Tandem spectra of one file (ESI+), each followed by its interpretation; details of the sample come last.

add_spectrum(SpectrumId="F1", Z="1+", Precursor=732.5556, peak_list={81.070: (0.14, "C6H9+"), 83.086: (0.09, "C6H11+"), 85.101: (0.05, "C6H13+"), 95.086: (0.16, "C7H11+"), 97.101: (0.07, "C7H13+"), 109.101: (0.10, "C8H13+"), 123.117: (0.05, "C9H15+"), 135.117: 0.04, 591.535: (1.00, "C38H71O4+")})
Level 3: PE 35:1 | C40H78NO8P | [M+H]+. It comes off at 17.9 min.

add_spectrum(SpectrumId="F2", Z="1+", Precursor=818.5300, peak_list={86.097: (0.24, "C5H12N+"), 87.876: 0.06, 87.962: 0.05, 117.838: 0.06, 125.100: 0.06, 195.201: 0.06, 277.019: 0.07, 457.879: 0.08, 598.618: 0.06, 635.465: 1.00, 759.453: 0.31, 760.481: 0.08})
Ion C44H78NNaO9P+, likely [M+Na]+ of C44H78NO9P; structure open. Likely class: Glycerophospholipids. It comes off at 18.0 min.

add_spectrum(SpectrumId="F3", Z="1+", Precursor=171.1494, peak_list={83.086: (0.12, "C6H11+ loss of C3H8N2O"), 88.953: 0.03, 89.071: (0.58, "C3H9N2O+ loss of C6H10"), 171.149: (1.00, "C9H19N2O+ precursor")})
Ion C9H19N2O+, likely [M+H]+ of C9H18N2O; structure open. It comes off at 18.1 min.
Ranked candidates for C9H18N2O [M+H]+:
- 2-amino-N-cyclohexylpropanamide, CC(N)C(=O)NC1CCCCC1, p=0.08
- 2-(methylamino)-N-(1-methylcyclopentyl)acetamide, CNCC(=O)NC1(C)CCCC1, p=0.04
- 1-Cyclohexyl-3-ethylurea, CCNC(=O)NC1CCCCC1, p=0.04
- something else, p=0.84

add_spectrum(SpectrumId="F4", Z="1+", Precursor=367.3325, peak_list={84.081: (0.01, "C5H10N+"), 99.092: (0.03, "C5H11N2+"), 143.082: (0.12, "C6H11N2O2+"), 294.314: 0.01, 296.331: (0.05, "C20H42N+ loss of C2HNO2"), 321.327: (0.01, "C21H41N2+ loss of CH2O2"), 323.342: (0.12, "C21H43N2+ loss of CO2"), 367.332: (1.00, "C22H43N2O2+ precursor")})
Composition C22H43N2O2+; not identified further. It comes off at 18.0 min.

add_spectrum(SpectrumId="F5", Z="1+", Precursor=764.5187, peak_list={81.070: (0.09, "C6H9+"), 95.085: (0.05, "C7H11+"), 115.104: 0.04, 120.966: 0.90, 121.101: (0.06, "C9H13+"), 164.008: (1.00, "C2H8NNaO4P+"), 189.789: 0.05, 389.371: 0.05, 548.103: 0.04, 601.516: (0.19, "C37H70NaO4+"), 606.020: 0.05, 608.640: 0.05, 623.499: (0.48, "C39H68NaO4+"), 721.480: (0.15, "C39H71NaO8P+ loss of C2H5N"), 764.521: (0.36, "C41H76NNaO8P+ precursor")})
Ion C41H76NNaO8P+, likely [M+Na]+ of C41H76NO8P; structure open. Likely class: Glycerophospholipids. It comes off at 18.0 min.

add_spectrum(SpectrumId="F6", Z="1+", Precursor=704.5228, peak_list={81.070: (0.18, "C6H9+"), 83.086: (0.05, "C6H11+"), 85.101: (0.07, "C6H13+"), 93.070: 0.03, 95.086: (0.25, "C7H11+"), 97.101: (0.06, "C7H13+"), 109.101: (0.12, "C8H13+"), 123.117: (0.05, "C9H15+"), 135.118: (0.04, "C10H15+"), 149.190: 0.03, 215.998: 0.03, 258.186: 0.03, 309.985: 0.04, 563.503: (1.00, "C36H67O4+")})
Fragments are those of a phosphatidylethanolamine. Mass fits PE 33:1, C38H74NO8P, as [M+H]+. It comes off at 18.1 min.

add_spectrum(SpectrumId="F7", Z="1+", Precursor=704.5229, peak_list={81.070: (0.13, "C6H9+"), 83.086: (0.10, "C6H11+"), 85.101: (0.10, "C6H13+"), 95.086: (0.15, "C7H11+"), 109.101: (0.05, "C8H13+"), 257.157: 0.03, 414.090: 0.03, 563.503: (1.00, "C36H67O4+")})
PE 33:1, C38H74NO8P, [M+H]+; phosphatidylethanolamine by its class-specific fragments. It comes off at 18.0 min.

add_spectrum(SpectrumId="F8", Z="1+", Precursor=704.5200, peak_list={81.070: (0.13, "C6H9+"), 83.086: (0.06, "C6H11+"), 85.101: (0.05, "C6H13+"), 95.086: (0.22, "C7H11+"), 97.101: (0.04, "C7H13+"), 109.101: (0.05, "C8H13+"), 121.101: 0.04, 121.158: 0.03, 123.117: 0.03, 377.351: 0.03, 563.504: (1.00, "C36H67O4+"), 595.105: 0.03})
PE 33:1, C38H74NO8P, [M+H]+; phosphatidylethanolamine by its class-specific fragments. It comes off at 17.9 min.

add_spectrum(SpectrumId="F9", Z="1+", Precursor=732.5538, peak_list={81.070: (0.14, "C6H9+"), 83.086: (0.10, "C6H11+"), 85.101: (0.06, "C6H13+"), 95.085: (0.17, "C7H11+"), 97.101: (0.06, "C7H13+"), 109.101: (0.10, "C8H13+"), 121.101: 0.04, 123.117: (0.05, "C9H15+"), 135.117: 0.04, 591.535: (1.00, "C38H71O4+")})
[M+H]+ of PE 35:1, C40H78NO8P (rule-based lipid annotation). It comes off at 18.1 min.

add_spectrum(SpectrumId="F10", Z="1+", Precursor=850.5441, peak_list={79.055: (0.07, "C6H7+"), 81.070: (0.16, "C6H9+"), 83.086: (0.08, "C6H11+"), 85.101: (0.04, "C6H13+"), 93.070: (0.09, "C7H9+"), 95.086: (0.18, "C7H11+"), 107.086: (0.08, "C8H11+"), 109.101: (0.11, "C8H13+"), 121.101: (0.08, "C9H13+"), 135.116: 0.04, 313.271: 0.03, 573.488: (1.00, "C37H65O4+")})
Level 3: PI 34:3 | C43H77O13P | [M+NH4]+. It comes off at 17.9 min.

add_spectrum(SpectrumId="F11", Z="1+", Precursor=716.5226, peak_list={79.054: 0.04, 81.070: (0.22, "C6H9+"), 83.086: (0.07, "C6H11+"), 85.101: (0.07, "C6H13+"), 93.070: (0.05, "C7H9+"), 95.086: (0.23, "C7H11+"), 97.101: (0.05, "C7H13+"), 109.101: (0.12, "C8H13+"), 121.101: 0.03, 123.117: (0.06, "C9H15+"), 137.133: 0.03, 239.237: 0.03, 306.279: (0.04, "C20H36NO+"), 575.503: (1.00, "C37H67O4+")})
Fragments are those of a phosphatidylethanolamine. Mass fits PE 34:2, C39H74NO8P, as [M+H]+. Sum composition; the individual chains are not resolved. It comes off at 18.0 min.

add_spectrum(SpectrumId="F12", Z="1+", Precursor=171.1495, peak_list={83.086: (0.11, "C6H11+ loss of C3H8N2O"), 88.953: 0.03, 89.071: (0.66, "C3H9N2O+ loss of C6H10"), 171.149: (1.00, "C9H19N2O+ precursor")})
Ion C9H19N2O+, likely [M+H]+ of C9H18N2O; structure open. It comes off at 18.0 min.
Ranked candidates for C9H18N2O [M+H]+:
- 2-amino-N-cyclohexylpropanamide, CC(N)C(=O)NC1CCCCC1, p=0.08
- 2-(methylamino)-N-(1-methylcyclopentyl)acetamide, CNCC(=O)NC1(C)CCCC1, p=0.04
- 1-Cyclohexyl-3-ethylurea, CCNC(=O)NC1CCCCC1, p=0.04
- something else, p=0.84

add_spectrum(SpectrumId="F13", Z="1+", Precursor=850.5400, peak_list={79.055: (0.11, "C6H7+"), 81.070: (0.15, "C6H9+"), 83.086: (0.04, "C6H11+"), 85.101: (0.04, "C6H13+"), 93.070: (0.09, "C7H9+"), 95.086: (0.19, "C7H11+"), 107.086: (0.05, "C8H11+"), 109.101: (0.04, "C8H13+"), 121.101: 0.04, 573.400: (0.04, "C31H57O9+"), 573.488: (1.00, "C37H65O4+")})
[M+NH4]+ of PI 34:3, C43H77O13P (rule-based lipid annotation). It comes off at 17.9 min.

add_spectrum(SpectrumId="F14", Z="1+", Precursor=742.5375, peak_list={79.054: (0.05, "C6H7+"), 81.070: (0.22, "C6H9+"), 83.086: (0.09, "C6H11+"), 93.070: (0.08, "C7H9+"), 95.086: (0.20, "C7H11+"), 97.101: (0.05, "C7H13+"), 107.086: (0.04, "C8H11+"), 109.101: (0.10, "C8H13+"), 121.101: (0.08, "C9H13+"), 123.117: (0.05, "C9H15+"), 135.117: (0.08, "C10H15+"), 149.132: 0.03, 265.253: 0.03, 306.279: 0.03, 601.518: (1.00, "C39H69O4+")})
PE 36:3, C41H76NO8P, [M+H]+; phosphatidylethanolamine by its class-specific fragments. Only the total of carbons and double bonds is known. It comes off at 17.9 min.

add_spectrum(SpectrumId="F15", Z="1+", Precursor=716.5229, peak_list={79.054: (0.04, "C6H7+"), 81.070: (0.23, "C6H9+"), 83.086: (0.08, "C6H11+"), 85.101: (0.06, "C6H13+"), 93.070: (0.05, "C7H9+"), 95.086: (0.24, "C7H11+"), 97.101: (0.05, "C7H13+"), 107.086: 0.03, 109.101: (0.12, "C8H13+"), 121.101: 0.04, 123.117: (0.06, "C9H15+"), 133.101: 0.03, 239.238: 0.04, 263.237: 0.03, 306.279: (0.04, "C20H36NO+"), 575.504: (1.00, "C37H67O4+")})
PE 34:2, C39H74NO8P, [M+H]+; phosphatidylethanolamine by its class-specific fragments. Sum composition; the individual chains are not resolved. It comes off at 17.9 min.

add_spectrum(SpectrumId="F16", Z="1+", Precursor=171.1491, peak_list={83.086: (0.11, "C6H11+ loss of C3H8N2O"), 88.953: 0.02, 89.071: (0.60, "C3H9N2O+ loss of C6H10"), 129.959: 0.02, 171.149: (1.00, "C9H19N2O+ precursor")})
Ion C9H19N2O+, likely [M+H]+ of C9H18N2O; structure open. It comes off at 18.1 min.
Ranked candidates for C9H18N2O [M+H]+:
- 2-amino-N-cyclohexylpropanamide, CC(N)C(=O)NC1CCCCC1, p=0.08
- 2-(methylamino)-N-(1-methylcyclopentyl)acetamide, CNCC(=O)NC1(C)CCCC1, p=0.04
- 1-Cyclohexyl-3-ethylurea, CCNC(=O)NC1CCCCC1, p=0.04
- something else, p=0.84

add_spectrum(SpectrumId="F17", Z="1+", Precursor=742.5380, peak_list={79.054: (0.05, "C6H7+"), 81.070: (0.22, "C6H9+"), 83.086: (0.08, "C6H11+"), 93.070: (0.08, "C7H9+"), 95.086: (0.21, "C7H11+"), 97.101: (0.06, "C7H13+"), 107.086: (0.05, "C8H11+"), 109.101: (0.11, "C8H13+"), 121.101: (0.09, "C9H13+"), 123.117: (0.06, "C9H15+"), 135.117: (0.07, "C10H15+"), 149.132: 0.03, 265.253: (0.04, "C18H33O+"), 601.519: (1.00, "C39H69O4+")})
phosphatidylethanolamine; PE 36:3; C41H76NO8P; [M+H]+. It comes off at 18.1 min.

add_spectrum(SpectrumId="F18", Z="1+", Precursor=764.5195, peak_list={77.933: 0.03, 81.070: (0.13, "C6H9+"), 95.086: (0.07, "C7H11+"), 109.102: 0.04, 120.966: 0.89, 164.009: (1.00, "C2H8NNaO4P+"), 257.904: 0.03, 355.139: 0.03, 356.781: 0.04, 561.814: 0.04, 601.519: 0.20, 623.500: (0.58, "C39H68NaO4+"), 721.476: (0.22, "C39H71NaO8P+ loss of C2H5N"), 764.519: (0.28, "C41H76NNaO8P+ precursor")})
Ion C41H76NNaO8P+, likely [M+Na]+ of C41H76NO8P; structure open. Likely class: Glycerophospholipids. It comes off at 18.1 min.

add_spectrum(SpectrumId="F19", Z="1+", Precursor=732.5550, peak_list={81.070: (0.13, "C6H9+"), 83.086: (0.12, "C6H11+"), 85.101: (0.06, "C6H13+"), 95.086: (0.18, "C7H11+"), 97.101: (0.08, "C7H13+"), 109.101: (0.12, "C8H13+"), 121.102: (0.04, "C9H13+"), 123.117: 0.04, 135.117: 0.04, 239.238: 0.04, 591.535: (1.00, "C38H71O4+")})
PE 35:1, C40H78NO8P, [M+H]+; phosphatidylethanolamine by its class-specific fragments. It comes off at 18.1 min.

add_spectrum(SpectrumId="F20", Z="1+", Precursor=764.5192, peak_list={81.070: (0.08, "C6H9+"), 117.015: (0.05, "C2H6NaO4+"), 120.966: 0.86, 164.008: (1.00, "C2H8NNaO4P+"), 208.771: 0.05, 346.257: 0.06, 531.095: 0.06, 601.519: 0.20, 623.501: (0.46, "C39H68NaO4+"), 691.443: 0.06, 721.480: (0.19, "C39H71NaO8P+ loss of C2H5N"), 764.522: (0.37, "C41H76NNaO8P+ precursor")})
Ion C41H76NNaO8P+, likely [M+Na]+ of C41H76NO8P; structure open. Likely class: Glycerophospholipids. It comes off at 17.9 min.

add_spectrum(SpectrumId="F21", Z="1+", Precursor=732.5532, peak_list={81.070: (0.15, "C6H9+"), 83.086: (0.09, "C6H11+"), 85.101: (0.06, "C6H13+"), 95.086: (0.21, "C7H11+"), 97.101: (0.07, "C7H13+"), 109.101: (0.11, "C8H13+"), 123.117: (0.05, "C9H15+"), 591.535: (1.00, "C38H71O4+")})
Level 3: PE 35:1 | C40H78NO8P | [M+H]+. It comes off at 17.9 min.

add_spectrum(SpectrumId="F22", Z="1+", Precursor=716.5229, peak_list={79.054: 0.03, 81.070: (0.20, "C6H9+"), 83.086: (0.07, "C6H11+"), 85.101: (0.06, "C6H13+"), 93.070: (0.05, "C7H9+"), 95.086: (0.21, "C7H11+"), 97.101: (0.05, "C7H13+"), 107.086: 0.03, 109.101: (0.11, "C8H13+"), 121.101: 0.03, 123.117: (0.06, "C9H15+"), 239.237: 0.03, 306.278: 0.04, 575.504: (1.00, "C37H67O4+")})
[M+H]+ of PE 34:2, C39H74NO8P (rule-based lipid annotation). It comes off at 18.1 min.

add_spectrum(SpectrumId="F23", Z="1+", Precursor=802.5339, peak_list={79.055: (0.07, "C6H7+"), 81.070: (0.09, "C6H9+"), 86.097: (0.42, "C5H12N+"), 93.070: 0.03, 95.086: (0.08, "C7H11+"), 146.982: (1.00, "C2H5NaO4P+"), 184.073: 0.55, 597.487: 0.08, 619.470: 0.70, 743.462: (0.27, "C41H69NaO8P+ loss of C3H9N"), 802.535: (0.27, "C44H78NNaO8P+ precursor")})
[M+Na]+ of PC 36:5, C44H78NO8P. It comes off at 18.0 min.

add_spectrum(SpectrumId="F24", Z="1+", Precursor=716.5226, peak_list={79.054: 0.03, 81.070: (0.22, "C6H9+"), 83.086: (0.07, "C6H11+"), 85.101: (0.06, "C6H13+"), 93.070: (0.05, "C7H9+"), 95.086: (0.22, "C7H11+"), 97.101: (0.05, "C7H13+"), 107.085: 0.03, 109.101: (0.11, "C8H13+"), 121.101: 0.03, 123.117: (0.06, "C9H15+"), 263.237: 0.03, 306.279: (0.04, "C20H36NO+"), 575.504: (1.00, "C37H67O4+")})
[M+H]+ of PE 34:2, C39H74NO8P (rule-based lipid annotation). It comes off at 18.0 min.

add_spectrum(SpectrumId="F25", Z="1+", Precursor=802.5341, peak_list={79.055: 0.03, 81.070: (0.12, "C6H9+"), 86.097: (0.48, "C5H12N+"), 93.070: (0.07, "C7H9+"), 95.085: (0.12, "C7H11+"), 107.086: 0.03, 146.982: (1.00, "C2H5NaO4P+"), 184.073: 0.48, 597.484: 0.11, 619.470: 0.64, 743.464: (0.24, "C41H69NaO8P+ loss of C3H9N"), 802.536: (0.23, "C44H78NNaO8P+ precursor")})
[M+Na]+ of PC 36:5, C44H78NO8P. It comes off at 17.9 min.

add_spectrum(SpectrumId="F26", Z="1+", Precursor=802.5342, peak_list={81.070: (0.09, "C6H9+"), 86.097: (0.51, "C5H12N+"), 93.070: (0.07, "C7H9+"), 95.086: (0.09, "C7H11+"), 125.000: 0.03, 135.117: 0.03, 146.982: (1.00, "C2H5NaO4P+"), 184.073: 0.50, 597.485: 0.07, 619.470: 0.73, 743.460: (0.30, "C41H69NaO8P+ loss of C3H9N"), 802.536: (0.28, "C44H78NNaO8P+ precursor")})
[M+Na]+ of PC 36:5, C44H78NO8P. It comes off at 18.1 min.

add_spectrum(SpectrumId="F27", Z="1+", Precursor=732.5555, peak_list={81.070: (0.13, "C6H9+"), 83.086: (0.10, "C6H11+"), 85.101: (0.06, "C6H13+"), 95.086: (0.15, "C7H11+"), 97.101: (0.08, "C7H13+"), 109.101: (0.10, "C8H13+"), 123.117: 0.04, 591.535: (1.00, "C38H71O4+")})
Lipid: PE 35:1 (C40H78NO8P, [M+H]+). It comes off at 18.0 min.

add_spectrum(SpectrumId="F28", Z="1+", Precursor=852.5573, peak_list={81.070: (0.18, "C6H9+"), 83.086: (0.05, "C6H11+"), 85.101: (0.05, "C6H13+"), 95.086: (0.21, "C7H11+"), 109.101: (0.13, "C8H13+"), 279.737: 0.03, 575.502: (1.00, "C37H67O4+"), 704.771: 0.03})
Level 3: PI 34:2 | C43H79O13P | [M+NH4]+. Only the total of carbons and double bonds is known. It comes off at 18.0 min.

add_spectrum(SpectrumId="F29", Z="1+", Precursor=171.1494, peak_list={83.086: (0.12, "C6H11+ loss of C3H8N2O"), 89.071: (0.70, "C3H9N2O+ loss of C6H10"), 171.149: (1.00, "C9H19N2O+ precursor")})
Ion C9H19N2O+, likely [M+H]+ of C9H18N2O; structure open. It comes off at 17.9 min.
Ranked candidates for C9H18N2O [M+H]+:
- 2-amino-N-cyclohexylpropanamide, CC(N)C(=O)NC1CCCCC1, p=0.08
- 2-(methylamino)-N-(1-methylcyclopentyl)acetamide, CNCC(=O)NC1(C)CCCC1, p=0.04
- 1-Cyclohexyl-3-ethylurea, CCNC(=O)NC1CCCCC1, p=0.04
- something else, p=0.84

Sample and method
Organism: Serratia plymuthica
MS platform: Q-Exactive
Preparation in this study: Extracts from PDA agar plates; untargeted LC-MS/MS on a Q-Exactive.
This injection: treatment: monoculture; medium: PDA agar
Dataset: Fusarium - Serratia Interaction
